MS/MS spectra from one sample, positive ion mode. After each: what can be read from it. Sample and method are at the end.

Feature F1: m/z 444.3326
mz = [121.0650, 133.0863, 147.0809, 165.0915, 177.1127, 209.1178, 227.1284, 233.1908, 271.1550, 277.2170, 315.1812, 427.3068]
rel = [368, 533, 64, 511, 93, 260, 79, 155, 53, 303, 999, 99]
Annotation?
Fragments: 315.1812 C16H27O6+, 165.0915 C10H13O2+, 121.0650 C8H9O+. The ion is C24H46NO6+. Class: Benzene and substituted derivatives. It comes off at 371 s.

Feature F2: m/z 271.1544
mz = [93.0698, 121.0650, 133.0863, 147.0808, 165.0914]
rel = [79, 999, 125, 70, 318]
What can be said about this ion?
Assigned ions: 165.0914 C10H13O2+, 133.0863 C6H13O3+, 121.0650 C8H9O+. The ion is C14H23O5+. Class: Phenol ethers. It comes off at 372 s.

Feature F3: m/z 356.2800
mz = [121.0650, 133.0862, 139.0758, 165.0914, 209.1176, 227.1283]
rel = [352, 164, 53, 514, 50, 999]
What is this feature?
Main product ions: 227.1283 C12H19O4+, 165.0914 C10H13O2+, 121.0650 C8H9O+. The ion is C20H38NO4+. Class: Benzene and substituted derivatives. It comes off at 374 s.

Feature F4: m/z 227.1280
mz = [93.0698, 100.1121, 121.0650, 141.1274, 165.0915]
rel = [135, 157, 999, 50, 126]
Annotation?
Assigned ions: 165.0915 C10H13O2+, 141.1274 C9H17O+, 121.0650 C8H9O+, 93.0698 C7H9+. The ion is C12H19O4+. It comes off at 382 s.

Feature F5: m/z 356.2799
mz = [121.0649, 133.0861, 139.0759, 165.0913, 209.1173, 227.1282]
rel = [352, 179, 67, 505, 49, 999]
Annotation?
Assigned ions: 227.1282 C12H19O4+, 165.0913 C10H13O2+, 139.0759 C8H11O2+, 121.0649 C8H9O+. The ion is C20H38NO4+. Class: Benzene and substituted derivatives. It comes off at 384 s.

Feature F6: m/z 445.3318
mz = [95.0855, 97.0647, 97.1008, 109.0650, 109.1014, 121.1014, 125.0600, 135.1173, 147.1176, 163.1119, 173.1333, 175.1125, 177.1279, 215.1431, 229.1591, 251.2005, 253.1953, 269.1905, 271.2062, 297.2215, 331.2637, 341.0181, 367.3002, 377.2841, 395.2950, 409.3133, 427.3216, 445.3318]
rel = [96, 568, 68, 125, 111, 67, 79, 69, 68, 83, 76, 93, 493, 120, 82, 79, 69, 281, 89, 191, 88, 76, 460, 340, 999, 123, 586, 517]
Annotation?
Peaks explained: 427.3216 C28H43O3+, 395.2950 C27H39O2+, 97.0647 C6H9O+. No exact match. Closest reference: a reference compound, CC(CCCC(C)C1CCC2C3C(O)C=C4CC(=O)CCC4(C)C3CCC12C)C(=O)O ([M+H]+ 431.3156), shifted by +14.0157 (+CH2). 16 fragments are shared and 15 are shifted. Ion C28H45O4+, neutral C28H44O4. Most simply one more CH2 (methylated form or homolog), position undetermined. The formula is firmer than the structure. It comes off at 423 s.

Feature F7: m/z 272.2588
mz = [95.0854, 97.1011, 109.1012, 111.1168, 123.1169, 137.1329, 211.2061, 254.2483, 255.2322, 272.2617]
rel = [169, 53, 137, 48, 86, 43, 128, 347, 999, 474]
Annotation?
Formula C16H33NO2, ion [M+H]+. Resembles Myristoyl Ethanolamide (CCCCCCCCCCCCCC(=O)NCCO) but not peak for peak; possibly an isomer. In shorthand, NAE 14:0. Chain isomers are possible. Belongs to Organonitrogen compounds. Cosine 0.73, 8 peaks. It comes off at 433 s.

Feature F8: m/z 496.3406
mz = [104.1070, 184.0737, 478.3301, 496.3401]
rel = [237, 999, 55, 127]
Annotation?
Fragment formulas: 478.3301 C24H49NO6P+, 184.0737 C5H15NO4P+, 104.1070 C5H14NO+. LPC 16:0, C24H50NO7P, [M+H]+; lysophosphatidylcholine by its class-specific fragments. Branching and the place of the chain on the backbone are not determined. It comes off at 439 s.

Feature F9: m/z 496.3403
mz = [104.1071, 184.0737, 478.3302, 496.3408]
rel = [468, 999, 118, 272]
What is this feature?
Assigned ions: 184.0737 C5H15NO4P+, 104.1071 C5H14NO+. LPC 16:0, C24H50NO7P, [M+H]+; lysophosphatidylcholine by its class-specific fragments. The spectrum gives chain length, not branching or attachment site. It comes off at 446 s.

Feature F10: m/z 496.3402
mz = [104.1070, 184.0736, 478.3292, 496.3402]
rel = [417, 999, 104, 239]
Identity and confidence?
Fragments: 478.3292 C24H49NO6P+, 184.0736 C5H15NO4P+, 104.1070 C5H14NO+. Fragments are those of a lysophosphatidylcholine. Mass fits LPC 16:0, C24H50NO7P, as [M+H]+. The spectrum gives chain length, not branching or attachment site. It comes off at 456 s.

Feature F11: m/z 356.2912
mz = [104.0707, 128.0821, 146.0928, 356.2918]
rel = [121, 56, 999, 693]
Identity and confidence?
Fragments: 146.0928 C5H12N3O2+, 128.0821 C5H10N3O+, 104.0707 C4H10NO2+. Likely formula C19H37N3O3 ([M+H]+, ion C19H38N3O3+). It comes off at 494 s.
Possible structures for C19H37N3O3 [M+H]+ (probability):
15% CCCCCCCCCCCCCC(=O)NC(=N)N(C)CC(=O)OC (in silico)
85% something else

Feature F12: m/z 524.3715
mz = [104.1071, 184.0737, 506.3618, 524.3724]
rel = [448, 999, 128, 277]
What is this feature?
Assigned ions: 506.3618 C26H53NO6P+, 184.0737 C5H15NO4P+, 104.1071 C5H14NO+. Fragments are those of a lysophosphatidylcholine. Mass fits LPC 18:0, C26H54NO7P, as [M+H]+. The spectrum gives chain length, not branching or attachment site. It comes off at 536 s.

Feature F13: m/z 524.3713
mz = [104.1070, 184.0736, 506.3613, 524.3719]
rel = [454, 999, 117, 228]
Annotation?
Fragment formulas: 506.3613 C26H53NO6P+, 184.0736 C5H15NO4P+, 104.1070 C5H14NO+. Level 3: LPC 18:0 | C26H54NO7P | [M+H]+. Branching and the place of the chain on the backbone are not determined. It comes off at 548 s.

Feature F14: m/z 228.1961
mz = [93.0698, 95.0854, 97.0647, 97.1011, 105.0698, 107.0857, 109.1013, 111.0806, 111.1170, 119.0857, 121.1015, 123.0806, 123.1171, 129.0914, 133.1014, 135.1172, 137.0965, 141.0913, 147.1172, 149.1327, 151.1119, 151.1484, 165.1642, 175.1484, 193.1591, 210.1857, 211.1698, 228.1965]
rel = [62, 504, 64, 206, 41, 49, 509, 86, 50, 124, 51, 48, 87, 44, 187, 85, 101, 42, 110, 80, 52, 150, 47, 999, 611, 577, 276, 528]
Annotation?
Main product ions: 211.1698 C13H23O2+, 210.1857 C13H24NO+, 193.1591 C13H21O+, 175.1484 C13H19+, 109.1013 C8H13+, 95.0854 C7H11+. The ion is C13H26NO2+. Class: Fatty Acyls. It comes off at 579 s.

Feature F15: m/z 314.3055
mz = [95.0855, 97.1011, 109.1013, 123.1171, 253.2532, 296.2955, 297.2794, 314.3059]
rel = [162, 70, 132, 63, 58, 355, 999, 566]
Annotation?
Assigned ions: 297.2794 C19H37O2+, 296.2955 C19H38NO+, 123.1171 C9H15+, 109.1013 C8H13+, 97.1011 C7H13+, 95.0855 C7H11+. C19H39NO2, seen as [M+H]+. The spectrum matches Heptadecanoyl Ethanolamide, CCCCCCCCCCCCCCCCC(=O)NCCO (MSI level 2). Shorthand NAE 17:0. Chain isomers are possible. Compound class: Organonitrogen compounds. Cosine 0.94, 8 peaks. It comes off at 584 s.

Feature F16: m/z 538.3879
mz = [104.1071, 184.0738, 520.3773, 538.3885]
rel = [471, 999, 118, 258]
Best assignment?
Fragments: 520.3773 C27H55NO6P+, 184.0738 C5H15NO4P+, 104.1071 C5H14NO+. Level 3: LPC 19:0 | C27H56NO7P | [M+H]+. The spectrum gives chain length, not branching or attachment site. It comes off at 603 s.

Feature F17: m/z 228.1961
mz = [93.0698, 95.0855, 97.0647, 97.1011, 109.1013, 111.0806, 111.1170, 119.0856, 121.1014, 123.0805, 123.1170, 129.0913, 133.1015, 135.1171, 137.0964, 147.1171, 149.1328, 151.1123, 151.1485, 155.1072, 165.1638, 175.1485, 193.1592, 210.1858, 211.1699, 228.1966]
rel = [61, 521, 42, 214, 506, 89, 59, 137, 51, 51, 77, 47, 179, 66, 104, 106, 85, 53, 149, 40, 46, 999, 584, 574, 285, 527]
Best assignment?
Peaks explained: 211.1699 C13H23O2+, 210.1858 C13H24NO+, 193.1592 C13H21O+, 175.1485 C13H19+, 109.1013 C8H13+, 95.0855 C7H11+. The ion is C13H26NO2+. Class: Fatty Acyls. It comes off at 610 s.

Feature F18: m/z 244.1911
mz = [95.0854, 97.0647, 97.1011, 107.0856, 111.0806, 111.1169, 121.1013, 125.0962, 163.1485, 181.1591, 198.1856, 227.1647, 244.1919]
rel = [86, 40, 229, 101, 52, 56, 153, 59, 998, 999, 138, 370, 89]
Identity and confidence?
Peaks explained: 181.1591 C12H21O+, 163.1485 C12H19+. The ion is C13H26NO3+. It comes off at 612 s.

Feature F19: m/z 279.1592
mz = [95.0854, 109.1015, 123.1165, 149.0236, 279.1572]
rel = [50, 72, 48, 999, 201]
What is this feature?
Peaks explained: 149.0236 C8H5O3+, 123.1165 C9H15+, 109.1015 C8H13+, 95.0854 C7H11+. Tentative: Dibutyl phthalate (C16H22O4, [M+H]+), CCCCOC(=O)c1ccccc1C(=O)OCCCC, or a close isomer. Belongs to Benzenoids / Benzene and substituted derivatives. It comes off at 624 s.

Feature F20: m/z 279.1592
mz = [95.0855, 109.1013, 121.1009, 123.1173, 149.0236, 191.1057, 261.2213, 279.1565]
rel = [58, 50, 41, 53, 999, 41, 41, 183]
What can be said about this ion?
Peaks explained: 149.0236 C8H5O3+, 123.1173 C9H15+, 95.0855 C7H11+. The ion is C16H23O4+. Class: Benzene and substituted derivatives. It comes off at 701 s.

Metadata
Organism or sample type: Homo sapiens
Instrument: LTQ Velos ETD
Sample metadata: clinical group: reference population, no known metabolic disease; material: cerebrospinal fluid; method: LC-MS/MS lipidomics, positive mode
Title: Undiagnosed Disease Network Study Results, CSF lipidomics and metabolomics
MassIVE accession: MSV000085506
